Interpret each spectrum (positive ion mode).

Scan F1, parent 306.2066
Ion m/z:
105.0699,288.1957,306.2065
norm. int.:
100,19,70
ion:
C8H9+,C18H26NO2+ (loss of H2O),C18H28NO3+ precursor
Annotation?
C18H28NO3+; most likely C18H27NO3 as [M+H]+. No structure assigned. Elutes at 215 s.

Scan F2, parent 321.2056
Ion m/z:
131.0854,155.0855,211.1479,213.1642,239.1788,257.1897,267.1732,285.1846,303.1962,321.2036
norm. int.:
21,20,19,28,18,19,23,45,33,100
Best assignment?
Unassigned. Elutes at 217 s.

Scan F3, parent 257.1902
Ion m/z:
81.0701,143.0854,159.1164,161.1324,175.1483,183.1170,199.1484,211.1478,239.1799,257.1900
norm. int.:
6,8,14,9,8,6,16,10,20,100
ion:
C6H9+,C11H11+,C12H15+ (loss of C6H10O),C12H17+ (loss of C6H8O),C13H19+ (loss of C5H6O),C14H15+ (loss of C4H10O),C15H19+ (loss of C3H6O),C16H19+ (loss of C2H6O),C18H23+ (loss of H2O),C18H25O+ precursor
Annotation?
Ion formula C18H25O+; adduct and structure open. Possibly an in-source product of F2. Elutes at 218 s.

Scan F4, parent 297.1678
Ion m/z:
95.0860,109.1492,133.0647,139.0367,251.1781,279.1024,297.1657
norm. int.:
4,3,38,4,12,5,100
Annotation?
Not annotated. Elutes at 219 s.

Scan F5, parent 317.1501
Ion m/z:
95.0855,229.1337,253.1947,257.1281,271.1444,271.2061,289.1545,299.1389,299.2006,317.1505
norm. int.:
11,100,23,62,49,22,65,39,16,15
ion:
C7H11+,C14H17N2O+ (loss of C3H4O3),-,C15H17N2O2+ (loss of C2H4O2),C16H19N2O2+ (loss of CH2O2),-,C16H21N2O3+ (loss of CO),C17H19N2O3+ (loss of H2O),-,C17H21N2O4+ precursor
Identity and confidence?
C17H21N2O4+; most likely C17H20N2O4 as [M+H]+. No structure assigned. Elutes at 219 s.

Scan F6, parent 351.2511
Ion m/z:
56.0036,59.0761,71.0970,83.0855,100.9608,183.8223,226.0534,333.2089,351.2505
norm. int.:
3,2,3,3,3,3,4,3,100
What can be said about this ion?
Unknown. Elutes at 220 s.

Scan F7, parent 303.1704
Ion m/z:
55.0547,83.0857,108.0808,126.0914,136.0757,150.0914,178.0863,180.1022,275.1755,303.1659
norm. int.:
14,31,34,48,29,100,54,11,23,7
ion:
C4H7+,C6H11+,C7H10N+,C7H12NO+,C8H10NO+,C9H12NO+,C10H12NO2+,C10H14NO2+,C16H23N2O2+ (loss of CO),-
What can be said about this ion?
Ion formula C17H23N2O3+; adduct and structure open. Elutes at 220 s.

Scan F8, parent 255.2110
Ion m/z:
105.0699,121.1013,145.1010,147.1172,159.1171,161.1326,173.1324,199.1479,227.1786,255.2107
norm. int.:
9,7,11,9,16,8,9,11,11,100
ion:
C8H9+,-,C11H13+,C11H15+,C12H15+ (loss of C7H12),C12H17+ (loss of C7H10),C13H17+ (loss of C6H10),C15H19+ (loss of C4H8),C17H23+ (loss of C2H4),C19H27+ precursor
Annotation?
Ion formula C19H27+; adduct and structure open. Class: Steroids and steroid derivatives. Elutes at 221 s.

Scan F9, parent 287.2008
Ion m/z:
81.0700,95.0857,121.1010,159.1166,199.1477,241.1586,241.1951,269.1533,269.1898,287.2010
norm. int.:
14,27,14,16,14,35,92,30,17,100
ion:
C6H9+,C7H11+,-,C12H15+,C15H19+ (loss of C4H8O2),C17H21O+ (loss of C2H6O),C18H25+ (loss of CH2O2),-,C19H25O+ (loss of H2O),C19H27O2+ precursor
What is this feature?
Ion formula C19H27O2+; adduct and structure open. Elutes at 222 s.

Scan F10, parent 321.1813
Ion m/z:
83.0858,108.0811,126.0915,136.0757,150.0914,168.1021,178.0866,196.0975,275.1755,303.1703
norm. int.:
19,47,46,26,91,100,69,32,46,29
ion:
C6H11+,C7H10N+,C7H12NO+,C8H10NO+,C9H12NO+,C9H14NO2+,C10H12NO2+,C10H14NO3+,C16H23N2O2+ (loss of CH2O2),C17H23N2O3+ (loss of H2O)
Identity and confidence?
C17H25N2O4+; most likely C17H24N2O4 as [M+H]+. No structure assigned. Elutes at 223 s.

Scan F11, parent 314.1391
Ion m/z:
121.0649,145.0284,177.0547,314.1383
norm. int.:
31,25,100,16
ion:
C8H9O+,C9H5O2+,C10H9O3+,C18H20NO4+ precursor
Best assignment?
Ion formula C18H20NO4+; adduct and structure open. Class: Phenols. Elutes at 223 s.

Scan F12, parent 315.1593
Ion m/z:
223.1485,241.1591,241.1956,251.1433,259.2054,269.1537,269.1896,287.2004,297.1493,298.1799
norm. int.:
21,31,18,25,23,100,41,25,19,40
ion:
C17H19+ (loss of C2H4O4),C17H21O+ (loss of C2H2O3),-,C18H19O+ (loss of CH2O2 + H2O),-,C18H21O2+ (loss of CH2O2),-,-,C19H21O3+ (loss of H2O),-
What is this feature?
Ion formula C19H23O4+; adduct and structure open. Elutes at 225 s.
Ranked candidates: 0.08 Gibberellin A4, C=C1CC23CC1CCC2C12CCC(O)C(C)(C(=O)O1)C2C3C(=O)O as [M+H-H2O]+; 0.04 2,3-Didehydro-gibberellin A9, C=C1CC23CC1CCC2C12CC=CC(C)(C(=O)O1)C2C3C(=O)O as [M+H]+; 0.88 none of these

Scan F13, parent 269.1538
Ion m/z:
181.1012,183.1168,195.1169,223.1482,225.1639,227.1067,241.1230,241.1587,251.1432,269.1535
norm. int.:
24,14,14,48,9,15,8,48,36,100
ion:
C14H13+ (loss of C4H8O2),C14H15+ (loss of C4H6O2),C15H15+ (loss of C3H6O2),C17H19+ (loss of CH2O2),C17H21+ (loss of CO2),C15H15O2+ (loss of C3H6),C16H17O2+ (loss of C2H4),C17H21O+ (loss of CO),C18H19O+ (loss of H2O),C18H21O2+ precursor
Which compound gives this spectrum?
Ion formula C18H21O2+; adduct and structure open. Elutes at 226 s.

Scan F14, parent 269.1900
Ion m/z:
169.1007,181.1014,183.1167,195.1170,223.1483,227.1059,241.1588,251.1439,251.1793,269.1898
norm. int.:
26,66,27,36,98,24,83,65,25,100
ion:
C13H13+,C14H13+ (loss of C5H12O),C14H15+ (loss of C5H10O),C15H15+ (loss of C4H10O),C17H19+ (loss of C2H6O),-,C17H21O+ (loss of C2H4),-,C19H23+ (loss of H2O),C19H25O+ precursor
What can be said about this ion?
Ion formula C19H25O+; adduct and structure open. Elutes at 228 s.

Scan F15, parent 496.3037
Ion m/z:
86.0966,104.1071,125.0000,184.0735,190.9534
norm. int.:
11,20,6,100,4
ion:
C5H12N+,C5H14NO+,C2H6O4P+,C5H15NO4P+,-
Best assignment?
Lipid PC 15:0 (C23H46NO8P, [M+H]+); chains and positions are not fixed. Elutes at 228 s.

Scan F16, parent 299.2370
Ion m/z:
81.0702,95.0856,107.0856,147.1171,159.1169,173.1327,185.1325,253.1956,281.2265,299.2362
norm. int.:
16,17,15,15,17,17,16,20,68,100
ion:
C6H9+,C7H11+,C8H11+,C11H15+,C12H15+,C13H17+,C14H17+,C19H25+ (loss of C2H6O),C21H29+ (loss of H2O),C21H31O+ precursor
Identity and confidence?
Ion formula C21H31O+; adduct and structure open. Class: Steroids and steroid derivatives. Elutes at 232 s.

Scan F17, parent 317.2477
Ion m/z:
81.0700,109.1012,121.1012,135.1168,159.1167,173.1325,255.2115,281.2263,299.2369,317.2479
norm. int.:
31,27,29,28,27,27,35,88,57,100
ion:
C6H9+,C8H13+,-,C10H15+,C12H15+,C13H17+,C19H27+ (loss of C2H6O2),C21H29+ (loss of 2 H2O),C21H31O+ (loss of H2O),C21H33O2+ precursor
Annotation?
C21H33O2+; most likely C21H32O2 as [M+H]+. No structure assigned. Class: Steroids and steroid derivatives. Elutes at 232 s.
Ranked candidates for C21H32O2 [M+H]+: 0.30 CC(=O)C1=CCC2C3CCC4CC(O)CCC4(C)C3CCC12C; 0.04 CC(=O)C1CC(=O)C2C3CCC4CCCCC4(C)C3CCC12C; 0.66 none of these

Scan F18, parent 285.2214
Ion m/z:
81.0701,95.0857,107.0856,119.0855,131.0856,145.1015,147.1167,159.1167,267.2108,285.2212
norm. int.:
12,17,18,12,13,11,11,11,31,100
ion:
C6H9+,C7H11+,C8H11+,C9H11+,C10H11+,C11H13+,C11H15+,C12H15+,C20H27+ (loss of H2O),C20H29O+ precursor
Identity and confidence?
Ion formula C20H29O+; adduct and structure open. Elutes at 234 s.

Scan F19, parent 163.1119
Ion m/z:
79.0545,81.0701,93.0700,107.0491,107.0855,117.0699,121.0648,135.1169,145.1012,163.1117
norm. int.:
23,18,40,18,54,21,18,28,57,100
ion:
C6H7+ (loss of C5H8O),C6H9+ (loss of C5H6O),C7H9+ (loss of C4H6O),C7H7O+ (loss of C4H8),C8H11+ (loss of C3H4O),C9H9+ (loss of C2H6O),C8H9O+ (loss of C3H6),C10H15+ (loss of CO),C11H13+ (loss of H2O),C11H15O+ precursor
What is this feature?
Ion formula C11H15O+; adduct and structure open. Elutes at 237 s.

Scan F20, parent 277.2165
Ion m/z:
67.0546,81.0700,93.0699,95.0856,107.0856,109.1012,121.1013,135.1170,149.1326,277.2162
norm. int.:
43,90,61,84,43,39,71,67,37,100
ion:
C5H7+,C6H9+,C7H9+,C7H11+,C8H11+,C8H13+,-,C10H15+,C11H17+,C18H29O2+ precursor
What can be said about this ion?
Ion formula C18H29O2+; adduct and structure open. Class: Fatty Acyls. Elutes at 238 s.

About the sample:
Source given for the study: environmental samples
Mass spectrometer: Q Exactive
Method: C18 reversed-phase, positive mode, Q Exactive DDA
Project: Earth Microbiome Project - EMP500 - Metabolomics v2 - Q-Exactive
